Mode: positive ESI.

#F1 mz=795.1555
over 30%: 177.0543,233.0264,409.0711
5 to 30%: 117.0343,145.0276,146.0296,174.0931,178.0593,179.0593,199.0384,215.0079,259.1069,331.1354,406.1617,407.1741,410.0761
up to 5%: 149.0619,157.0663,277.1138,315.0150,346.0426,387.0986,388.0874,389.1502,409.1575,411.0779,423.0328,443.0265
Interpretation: Composition C32H36NaO22+; not identified further. Likely class: Organooxygen compounds. (p = 0.97). Retention time: 99 s.
Peak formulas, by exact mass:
117.0343 C8H5O+
145.0276 C9H5O2+
177.0543 C10H9O3+
199.0384 C12H7O3+
259.1069 C17H16NaO+

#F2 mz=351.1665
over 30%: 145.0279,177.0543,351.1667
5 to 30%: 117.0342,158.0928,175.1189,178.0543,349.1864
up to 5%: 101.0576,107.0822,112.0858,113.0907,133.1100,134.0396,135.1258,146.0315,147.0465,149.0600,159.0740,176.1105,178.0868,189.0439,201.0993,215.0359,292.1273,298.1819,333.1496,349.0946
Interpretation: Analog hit: Feruloyl agmatine | COc1cc(C=CC(=O)NCCCCN=C(N)N)ccc1O | [M+H]+ | delta +43.9898 | +CO2. Ion C16H23N4O5+, neutral C16H22N4O5. The link is tentative. Retention time: 91 s.
Peak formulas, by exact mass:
117.0342 C8H5O+
145.0279 C9H5O2+
149.0600 C9H9O2+
158.0928 C6H12N3O2+
175.1189 C6H15N4O2+
177.0543 C10H9O3+
351.1667 C16H23N4O5+ (precursor)

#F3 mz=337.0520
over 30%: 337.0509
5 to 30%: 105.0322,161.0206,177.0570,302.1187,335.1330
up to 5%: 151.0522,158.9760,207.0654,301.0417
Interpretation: C13H14NaO9+; most likely C13H14O9 as [M+Na]+. No structure assigned. Another ion of the same compound would help confirm this. (p = 0.93). Retention time: 70 s.
Peak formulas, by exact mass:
158.9760 CH3O9+
161.0206 C7H6NaO3+
207.0654 C11H11O4+
337.0509 C13H14NaO9+ (precursor)

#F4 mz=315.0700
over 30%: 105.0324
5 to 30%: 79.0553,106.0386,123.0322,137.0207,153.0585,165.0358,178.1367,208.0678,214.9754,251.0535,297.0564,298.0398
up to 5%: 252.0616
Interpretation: Composition C13H15O9+; not identified further. Another ion of the same compound would help confirm this. (p = 0.97). Retention time: 66 s.
Peak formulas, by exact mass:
79.0553 C6H7+
105.0324 C7H5O+
251.0535 C12H11O6+ loss of CH2O2 + H2O

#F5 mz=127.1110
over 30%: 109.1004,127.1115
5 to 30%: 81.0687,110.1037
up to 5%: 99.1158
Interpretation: Composition C8H15O+; not identified further. (p = 1.00). Retention time: 133 s.
Peak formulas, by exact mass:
81.0687 C6H9+ loss of C2H6O
109.1004 C8H13+ loss of H2O
127.1115 C8H15O+ (precursor)

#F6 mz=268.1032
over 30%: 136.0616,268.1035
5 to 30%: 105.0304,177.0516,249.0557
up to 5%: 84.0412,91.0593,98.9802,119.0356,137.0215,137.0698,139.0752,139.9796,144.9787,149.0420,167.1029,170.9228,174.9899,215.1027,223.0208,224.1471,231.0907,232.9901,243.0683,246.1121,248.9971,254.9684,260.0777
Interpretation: C10H14N5O4+; most likely C10H13N5O4 as [M+H]+. No structure assigned. (p = 0.93). Retention time: 34 s.
Candidates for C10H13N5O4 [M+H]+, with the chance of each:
Adenosine, Nc1ncnc2c1ncn2C1OC(CO)C(O)C1O (12%)
not listed (88%)
Peak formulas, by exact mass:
105.0304 C2H5N2O3+
136.0616 C5H6N5+
268.1035 C10H14N5O4+ (precursor)

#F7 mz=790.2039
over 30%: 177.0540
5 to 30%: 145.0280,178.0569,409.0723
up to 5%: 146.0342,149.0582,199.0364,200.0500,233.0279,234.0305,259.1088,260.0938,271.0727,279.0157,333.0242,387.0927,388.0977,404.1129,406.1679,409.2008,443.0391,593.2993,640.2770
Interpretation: C32H40NO22+; most likely C16H18O11 as [2M+NH4]+. No structure assigned. Another ion of the same compound would help confirm this. (p = 0.92). Retention time: 90 s.
Peak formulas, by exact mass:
145.0280 C9H5O2+
177.0540 C10H9O3+
233.0279 C8H9O8+
387.0927 C16H19O11+

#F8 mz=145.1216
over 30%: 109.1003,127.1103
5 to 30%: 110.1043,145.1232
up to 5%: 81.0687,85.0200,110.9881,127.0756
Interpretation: C8H17O2+; most likely C8H16O2 as [M+H]+. No structure assigned. (p = 0.85). Retention time: 133 s.
Candidates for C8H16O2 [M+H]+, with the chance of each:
Tetrahydro-2,5-dimethyl-2H-pyranmethanol, CC1CCC(C)(CO)OC1 (13%)
not listed (87%)
Peak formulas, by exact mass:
109.1003 C8H13+ loss of 2 H2O
127.1103 C8H15O+ loss of H2O
145.1232 C8H17O2+ (precursor)

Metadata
Organism: Citrus sinensis
Mass spectrometer: maXis 4G
Material: leaf
Extract: ethanol (100%)
Data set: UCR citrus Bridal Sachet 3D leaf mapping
